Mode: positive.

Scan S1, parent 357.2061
[67.055,74] = C5H7+
[79.055,100] = C6H7+
[81.070,74] = C6H9+
[85.029,45] = C4H5O2+
[91.055,91] = C7H7+
[93.070,78] = C7H9+
[105.070,71] = C8H9+
[107.049,50] = C7H7O+
[109.065,51] = C7H9O+
[117.070,60] = C9H9+
[129.070,54] = C10H9+
[131.086,60] = C10H11+
[137.046,53]
[357.206,65] = C22H29O4+ precursor
Result: The ion is C22H29O4+. RT 149 s.

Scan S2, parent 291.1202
[55.055,7] = C4H7+
[67.055,12] = C5H7+
[69.070,8] = C5H9+
[79.055,11] = C6H7+
[81.070,12] = C6H9+
[91.055,11] = C7H7+
[93.070,11] = C7H9+
[95.050,8] = C6H7O+
[95.086,8] = C7H11+
[105.070,9] = C8H9+
[119.086,6] = C9H11+
[137.046,100] = C4H9O5+
[278.989,9]
[291.119,19] = C14H20NaO5+ precursor
Result: The ion is C14H20NaO5+. Another ion of the same compound would help confirm this. RT 155 s.

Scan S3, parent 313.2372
[55.055,71] = C4H7+
[67.055,100] = C5H7+
[69.070,43] = C5H9+
[71.086,58] = C5H11+
[79.055,56] = C6H7+
[81.070,84] = C6H9+
[91.055,54] = C7H7+
[93.070,61] = C7H9+
[95.086,65] = C7H11+
[109.101,45] = C8H13+
[277.216,54] = C18H29O2+ (2 H2O lost)
[293.211,57]
[294.214,47]
[295.226,49]
Result: Level 3: related to FA 18:3;O, with +H2O (+18.0106 Da). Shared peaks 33, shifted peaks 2. Ion formula C18H33O4+. Reads as water added: a hydrated form, or a less dehydrated ion of the same compound. The formula is firmer than the structure. RT 156 s.

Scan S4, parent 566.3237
[60.081,17] = C3H10N+
[71.073,6]
[86.097,53] = C5H12N+
[98.984,4]
[104.107,87] = C5H14NO+
[105.110,4]
[125.000,30]
[184.073,100]
[185.077,4]
[548.314,3]
[566.324,16] = C28H50NNaO7P+ precursor
Result: The ion is C28H50NNaO7P+. Likely class: Glycerophospholipids. RT 159 s.

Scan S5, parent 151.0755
[56.050,29]
[67.055,29] = C5H7+ (C4H4O2 lost)
[79.055,51] = C6H7+ (C3H4O2 lost)
[81.070,52] = C6H9+ (C3H2O2 lost)
[91.055,36] = C7H7+ (C2H4O2 lost)
[93.070,55] = C7H9+ (C2H2O2 lost)
[95.049,87] = C6H7O+ (C3H4O lost)
[95.086,35] = C7H11+ (C2O2 lost)
[105.070,100] = C8H9+ (CH2O2 lost)
[109.065,82] = C7H9O+ (C2H2O lost)
[110.035,42]
[123.080,59] = C8H11O+ (CO lost)
[133.065,48] = C9H9O+ (H2O lost)
[151.075,99] = C9H11O2+ precursor
Result: The ion is C9H11O2+. RT 148 s.

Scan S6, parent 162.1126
[60.081,29] = C3H10N+
[79.055,10] = C6H7+ (CH9NO3 lost)
[80.946,12]
[85.029,13] = C4H5O2+ (C3H11NO lost)
[91.055,15] = C7H7+ (H9NO3 lost)
[93.070,7]
[102.092,10] = C5H12NO+ (C2H4O2 lost)
[103.039,35] = C4H7O3+ (C3H9N lost)
[105.070,15]
[117.070,12]
[119.086,8]
[133.065,7]
[139.982,23]
[162.112,100] = C7H16NO3+ precursor
Result: The ion is C7H16NO3+. RT 145 s.

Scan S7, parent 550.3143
[60.081,15] = C3H10N+
[67.055,3]
[71.074,6]
[79.055,3]
[86.097,51] = C5H12N+
[98.984,5] = H4O4P+
[104.107,89] = C5H14NO+
[125.000,28] = C2H6O4P+
[184.073,100] = C5H15NO4P+
[185.077,3]
[532.304,3]
[550.315,19] = C26H49NO9P+ precursor
Result: The ion is C26H49NO9P+. Likely class: Glycerophospholipids. RT 157 s.

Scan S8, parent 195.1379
[67.055,73] = C5H7+
[79.055,58] = C6H7+
[81.034,49] = C5H5O+
[81.070,100] = C6H9+
[91.055,50] = C7H7+
[93.070,77] = C7H9+
[95.086,44] = C7H11+
[105.070,29] = C8H9+ (C4H10O2 lost)
[107.086,41] = C8H11+ (C4H8O2 lost)
[121.065,23] = C8H9O+ (C4H10O lost)
[133.101,36] = C10H13+ (C2H6O2 lost)
[135.044,39]
[135.117,41] = C10H15+ (C2H4O2 lost)
[195.138,33] = C12H19O2+ precursor
Result: The ion is C12H19O2+. RT 162 s.

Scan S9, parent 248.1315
[67.055,29] = C5H7+
[69.070,18] = C5H9+
[76.022,12] = C2H6NS+
[79.055,14] = C6H7+
[81.070,15] = C6H9+
[85.029,19] = C4H5O2+
[89.006,13] = C3H5OS+
[91.055,13] = C7H7+
[105.070,13] = C8H9+
[109.101,22] = C8H13+
[122.027,64] = C3H8NO2S+
[124.087,12]
[127.112,37] = C8H15O+
[159.084,100] = C8H15OS+ (C3H7NO2 lost)
Result: Likely formula C11H21NO3S ([M+H]+, ion C11H22NO3S+). Likely class: Carboxylic acids and derivatives. RT 144 s.
Candidates for C11H21NO3S [M+H]+, with the chance of each: 0.16 CCCCCC(=O)CCSCC(N)C(=O)O (in silico) | 0.84 something else

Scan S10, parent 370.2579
[57.071,12] = C4H9+
[60.081,9] = C3H10N+
[67.055,17] = C5H7+
[69.070,11] = C5H9+
[71.086,12] = C5H11+
[79.055,17] = C6H7+
[81.070,21] = C6H9+
[85.029,75] = C4H5O2+
[91.055,15] = C7H7+
[93.070,18] = C7H9+
[95.086,16] = C7H11+
[105.070,12] = C8H9+
[268.263,100] = C17H34NO+
[269.266,9]
Result: [M+H]+ of CAR 13:2;O, C20H35NO5 (rule-based lipid annotation). RT 164 s.

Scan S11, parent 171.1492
[55.055,17] = C4H7+
[67.055,3]
[72.045,89] = C3H6NO+ (C6H13N lost)
[83.086,24] = C6H11+ (C3H8N2O lost)
[89.071,85] = C3H9N2O+ (C6H10 lost)
[90.075,3]
[92.050,3]
[93.058,4]
[128.951,3]
[130.967,3]
[171.149,100] = C9H19N2O+ precursor
Result: Likely formula C9H18N2O ([M+H]+, ion C9H19N2O+). RT 144 s.
Candidates for C9H18N2O [M+H]+, with the chance of each: 0.49 3-Cyclohexyl-1,1-dimethylurea, CN(C)C(=O)NC1CCCCC1 | 0.51 something else

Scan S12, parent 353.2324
[55.055,77] = C4H7+
[67.055,19] = C5H7+
[71.086,23] = C5H11+
[83.050,62] = C5H7O+
[91.055,35] = C7H7+
[93.070,29] = C7H9+
[101.060,99] = C5H9O2+
[105.070,20] = C8H9+
[111.044,100] = C6H7O2+
[119.086,23] = C9H11+
[129.055,33] = C6H9O3+
[181.086,27] = C10H13O3+
[189.164,23] = C14H21+
[317.210,38]
Result: The ion is C20H33O5+. RT 145 s.

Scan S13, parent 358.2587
[67.055,15] = C5H7+
[79.055,20] = C6H7+
[81.070,28] = C6H9+
[85.029,58] = C4H5O2+
[91.055,18] = C7H7+
[93.070,15] = C7H9+
[95.086,17] = C7H11+
[105.070,17] = C8H9+
[117.070,13] = C9H9+
[129.070,14] = C10H9+
[137.046,14] = C4H9O5+
[177.088,100]
[207.099,46]
[358.258,40] = C19H36NO5+ precursor
Result: [M+H]+ of CAR 12:1;O, C19H35NO5 (rule-based lipid annotation). RT 152 s.

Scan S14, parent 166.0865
[79.055,12] = C6H7+ (C3H5NO2 lost)
[84.960,51]
[91.055,14] = C7H7+ (C2H5NO2 lost)
[93.070,18] = C7H9+ (C2H3NO2 lost)
[95.049,8] = C6H7O+ (C3H5NO lost)
[95.086,11] = C7H11+ (C2HNO2 lost)
[103.054,8] = C8H7+ (CH5NO2 lost)
[105.070,18] = C8H9+ (CH3NO2 lost)
[107.049,13] = C7H7O+ (C2H5NO lost)
[107.086,10] = C8H11+ (CHNO2 lost)
[120.081,100] = C8H10N+ (CH2O2 lost)
[123.068,10]
[151.063,8]
[166.086,51] = C9H12NO2+ precursor
Result: Likely formula C9H11NO2 ([M+H]+, ion C9H12NO2+). RT 150 s.
Candidates for C9H11NO2 [M+H]+, with the chance of each: 0.40 Phenylalanine, NC(Cc1ccccc1)C(=O)O | 0.60 something else

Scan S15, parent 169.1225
[55.055,37] = C4H7+
[67.055,100] = C5H7+
[72.045,66]
[79.055,49] = C6H7+ (C4H10O2 lost)
[81.070,68] = C6H9+ (C4H8O2 lost)
[89.071,55]
[91.055,42] = C7H7+ (C3H10O2 lost)
[93.058,31]
[93.070,75] = C7H9+ (C3H8O2 lost)
[95.086,71] = C7H11+ (C3H6O2 lost)
[107.086,35] = C8H11+ (C2H6O2 lost)
[109.065,46] = C7H9O+ (C3H8O lost)
[109.101,93] = C8H13+ (C2H4O2 lost)
[141.070,31]
Result: The ion is C10H17O2+. RT 150 s.

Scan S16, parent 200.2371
[55.055,9] = C4H7+
[57.071,100] = C4H9+
[67.055,7]
[69.070,7] = C5H9+
[71.086,69] = C5H11+
[81.070,9]
[85.102,34] = C6H13+
[95.086,8]
[117.070,7]
[129.070,9]
[131.086,8]
[143.086,7]
[157.101,8]
[200.237,92] = C13H30N+ precursor
Result: The ion is C13H30N+. RT 160 s.

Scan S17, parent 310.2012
[55.055,5] = C4H7+
[58.996,10]
[79.055,8] = C6H7+
[81.070,6] = C6H9+
[85.029,100] = C4H5O2+
[93.070,8] = C7H9+
[121.101,7] = C9H13+
[153.041,6]
[207.022,6]
[223.983,7]
[249.986,13]
[265.009,12]
[292.226,11]
[310.201,35] = C17H28NO4+ precursor
Result: Lipid: CAR 10:3 (C17H27NO4, [M+H]+). The chain is known only by its carbons and double bonds. RT 146 s.

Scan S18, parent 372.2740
[67.055,47] = C5H7+
[79.055,56] = C6H7+
[81.070,56] = C6H9+
[91.055,66] = C7H7+
[93.070,41] = C7H9+
[95.049,28] = C6H7O+
[95.086,29] = C7H11+
[105.070,45] = C8H9+
[107.049,32] = C7H7O+
[109.065,31] = C7H9O+
[117.070,36] = C9H9+
[119.086,30] = C9H11+
[131.086,30] = C10H11+
[137.046,100] = C4H9O5+
Result: The ion is C20H38NO5+. RT 159 s.
Candidates for C20H34O5 [M+NH4]+, with the chance of each: 0.23 alprostadil, CCCCCC(O)C=CC1C(O)CC(=O)C1CCCCCCC(=O)O | 0.05 Prostaglandin H1, CCCCCC(O)C=CC1C2CC(OO2)C1CCCCCCC(=O)O | 0.72 something else

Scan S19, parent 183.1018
[67.055,18] = C5H7+
[72.081,59]
[79.055,28] = C6H7+
[81.070,75] = C6H9+
[85.029,28] = C4H5O2+ (C6H10O lost)
[95.050,16] = C6H7O+ (C4H8O2 lost)
[95.086,19] = C7H11+ (C3H4O3 lost)
[100.076,24]
[105.070,41] = C8H9+ (C2H6O3 lost)
[109.065,100] = C7H9O+ (C3H6O2 lost)
[113.964,38]
[123.080,40] = C8H11O+ (C2H4O2 lost)
[133.065,24] = C9H9O+ (CH6O2 lost)
[151.075,66] = C9H11O2+ (CH4O lost)
Result: Likely formula C10H14O3 ([M+H]+, ion C10H15O3+). RT 148 s.

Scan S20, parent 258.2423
[57.071,69] = C4H9+
[62.061,100] = C2H8NO+
[67.055,38] = C5H7+
[71.086,47] = C5H11+
[81.070,47] = C6H9+
[88.076,36] = C4H10NO+
[91.055,32] = C7H7+
[95.086,34] = C7H11+
[104.107,52]
[105.070,35] = C8H9+
[212.237,37] = C14H30N+ (CH2O2 lost)
[241.216,62] = C15H29O2+ (NH3 lost)
[256.263,44]
[258.243,40] = C15H32NO2+ precursor
Result: NAE 13:0, C15H31NO2, [M+H]+; N-acylethanolamine by its class-specific fragments. RT 163 s.

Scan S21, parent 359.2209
[67.055,56] = C5H7+
[79.055,64] = C6H7+
[81.070,63] = C6H9+
[85.029,100] = C4H5O2+
[91.055,72] = C7H7+
[93.070,57] = C7H9+
[95.086,38] = C7H11+
[105.070,63] = C8H9+
[117.070,45] = C9H9+
[119.086,36] = C9H11+
[129.070,42] = C10H9+
[131.086,44] = C10H11+
[145.101,31] = C11H13+
[359.221,45] = C22H31O4+ precursor
Result: The ion is C22H31O4+. RT 160 s.

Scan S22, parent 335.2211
[55.055,54] = C4H7+
[67.055,92] = C5H7+
[79.055,88] = C6H7+
[81.070,88] = C6H9+
[91.055,100] = C7H7+
[93.070,78] = C7H9+
[95.086,57] = C7H11+
[105.070,84] = C8H9+
[117.070,56] = C9H9+
[119.086,70] = C9H11+
[131.086,59] = C10H11+
[137.046,78]
[317.210,61]
[335.221,94] = C20H31O4+ precursor
Result: The ion is C20H31O4+. RT 158 s.

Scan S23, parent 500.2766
[62.061,96] = C2H8NO+
[67.055,85] = C5H7+
[79.055,72] = C6H7+
[81.070,68] = C6H9+
[86.097,51] = C5H12N+
[91.055,90] = C7H7+
[93.070,64] = C7H9+
[98.985,50] = H4O4P+
[105.070,65] = C8H9+
[117.070,60] = C9H9+
[131.086,69] = C10H11+
[184.073,70] = C5H15NO4P+
[285.220,62]
[359.258,100] = C23H35O3+
Result: The ion is C25H43NO7P+. Likely class: Glycerophospholipids. RT 160 s.

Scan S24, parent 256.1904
[55.055,9] = C4H7+
[57.071,79] = C4H9+
[67.055,9] = C5H7+
[69.070,8] = C5H9+
[71.086,100] = C5H11+
[81.070,10] = C6H9+
[88.076,7] = C4H10NO+
[95.086,11] = C7H11+
[98.060,72] = C5H8NO+
[99.044,34] = C5H7O2+
[109.101,7] = C8H13+
[126.055,94] = C6H8NO2+
[127.039,44] = C6H7O3+
[127.058,6]
Result: The ion is C14H26NO3+. RT 165 s.

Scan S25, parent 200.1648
[55.055,21] = C4H7+
[67.055,55] = C5H7+
[69.070,36] = C5H9+
[71.050,22] = C4H7O+
[79.055,19] = C6H7+
[81.070,100] = C6H9+
[85.065,36] = C5H9O+
[91.055,21] = C7H7+
[93.070,18] = C7H9+
[95.086,92] = C7H11+
[105.070,16] = C8H9+ (C3H13NO2 lost)
[147.117,29] = C11H15+ (2 H2O + NH3 lost)
[165.127,26] = C11H17O+ (H2O + NH3 lost)
[183.138,18] = C11H19O2+ (NH3 lost)
Result: Tentative composition C11H22NO2+. RT 148 s.

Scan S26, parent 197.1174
[67.055,73] = C5H7+
[69.070,29] = C5H9+
[79.055,63] = C6H7+
[81.034,54] = C5H5O+
[81.070,100] = C6H9+
[91.055,61] = C7H7+
[93.070,67] = C7H9+
[95.086,58] = C7H11+
[105.070,31] = C8H9+ (C3H8O3 lost)
[107.086,31] = C8H11+ (C3H6O3 lost)
[119.086,33] = C9H11+ (C2H6O3 lost)
[121.065,39] = C8H9O+ (C3H8O2 lost)
[123.081,42] = C8H11O+ (C3H6O2 lost)
[165.091,32] = C10H13O2+ (CH4O lost)
Result: Likely formula C11H16O3 ([M+H]+, ion C11H17O3+). RT 155 s.

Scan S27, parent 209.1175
[57.071,90] = C4H9+
[67.055,82] = C5H7+
[79.055,100] = C6H7+
[81.034,76] = C5H5O+
[81.070,87] = C6H9+
[91.055,96] = C7H7+
[93.070,93] = C7H9+
[95.050,90] = C6H7O+
[95.086,64] = C7H11+
[105.070,91] = C8H9+
[119.086,66] = C9H11+ (C3H6O3 lost)
[131.086,61] = C10H11+ (C2H6O3 lost)
[149.096,64] = C10H13O+ (C2H4O2 lost)
[209.117,59] = C12H17O3+ precursor
Result: The ion is C12H17O3+. Possibly formed in the source. RT 150 s.

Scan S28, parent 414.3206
[55.055,11] = C4H7+
[60.082,14] = C3H10N+
[67.055,13] = C5H7+
[69.070,11] = C5H9+
[79.055,9] = C6H7+
[81.070,15] = C6H9+
[85.029,100] = C4H5O2+
[91.055,9] = C7H7+
[93.070,9] = C7H9+
[95.086,14] = C7H11+
[119.086,29] = C9H11+
[137.046,12]
[184.073,11] = C9H12O4+•
[414.321,56] = C23H44NO5+ precursor
Result: Fragments are those of a acylcarnitine. Mass fits CAR 16:1;O, C23H43NO5, as [M+H]+. RT 164 s.

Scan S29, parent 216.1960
[55.055,97] = C4H7+
[67.055,73] = C5H7+
[69.070,94] = C5H9+
[79.055,61] = C6H7+
[81.034,75] = C5H5O+
[81.070,91] = C6H9+
[83.086,95] = C6H11+
[91.055,85] = C7H7+
[95.086,82] = C7H11+
[105.070,74] = C8H9+
[117.070,62]
[129.070,66]
[143.085,58]
[163.148,100] = C12H19+ (2 H2O + NH3 lost)
Result: The ion is C12H26NO2+. RT 150 s.

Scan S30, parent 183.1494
[55.055,9] = C4H7+
[57.071,25] = C4H9+
[72.081,100] = C4H10N+
[72.938,9]
[79.055,9] = C6H7+
[81.070,21] = C6H9+
[95.086,8] = C7H11+ (C3H8N2O lost)
[100.076,37] = C5H10NO+ (C5H9N lost)
[105.070,9] = C8H9+ (C2H10N2O lost)
[109.065,21] = C7H9O+ (C3H10N2 lost)
[113.964,30]
[123.081,11] = C8H11O+ (C2H8N2 lost)
[141.959,8]
[151.075,12]
Result: The ion is C10H19N2O+. RT 147 s.

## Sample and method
Source: Mus musculus
Instrument: Q Exactive
Method: C8 column, positive mode, Q Exactive
Treatment: vehicle
Latitude and longitude as deposited: 35.19 N, 97.44 W
Material: heart slices
Extract: methanol-water (1:1)
Dataset: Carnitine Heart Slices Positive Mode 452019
